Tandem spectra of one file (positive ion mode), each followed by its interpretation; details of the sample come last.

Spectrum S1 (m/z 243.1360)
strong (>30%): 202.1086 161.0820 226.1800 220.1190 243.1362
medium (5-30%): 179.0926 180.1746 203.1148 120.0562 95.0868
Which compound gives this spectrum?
The ion is C12H15N6+. This ion alone may not settle the call. Confidence 0.94. Retention time: 7.3 min.
Peak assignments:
- 243.1362 C12H15N6+ (precursor)
- 202.1086 C10H12N5+
- 161.0820 C8H9N4+
- 120.0562 C6H6N3+

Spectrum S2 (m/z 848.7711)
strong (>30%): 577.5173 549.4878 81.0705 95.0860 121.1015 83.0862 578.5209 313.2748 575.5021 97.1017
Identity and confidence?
Level 3: TG 50:2 | C53H98O6 | [M+NH4]+. Only the total of carbons and double bonds is known. Retention time: 7.2 min.
Peak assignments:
- 577.5173 C37H69O4+
- 575.5021 C37H67O4+
- 549.4878 C35H65O4+
- 313.2748 C19H37O3+
- 121.1015 C9H13+
- 97.1017 C7H13+
- 95.0860 C7H11+
- 83.0862 C6H11+
- 81.0705 C6H9+

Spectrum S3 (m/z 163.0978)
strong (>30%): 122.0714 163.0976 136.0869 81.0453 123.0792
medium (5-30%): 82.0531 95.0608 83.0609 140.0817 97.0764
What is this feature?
The ion is C8H11N4+. Confidence 1.00. Retention time: 7.3 min.
Peak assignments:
- 163.0976 C8H11N4+ (precursor)
- 136.0869 C7H10N3+
- 122.0714 C6H8N3+
- 97.0764 C5H9N2+
- 95.0608 C5H7N2+
- 83.0609 C4H7N2+
- 81.0453 C4H5N2+

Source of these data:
Source given for the study: environmental samples
Acquired on: Q Exactive
Material: surface swab
Setting: roommates apartment
Extract: 50% ethanol swab
Data set: MS Human Habitat Group 4
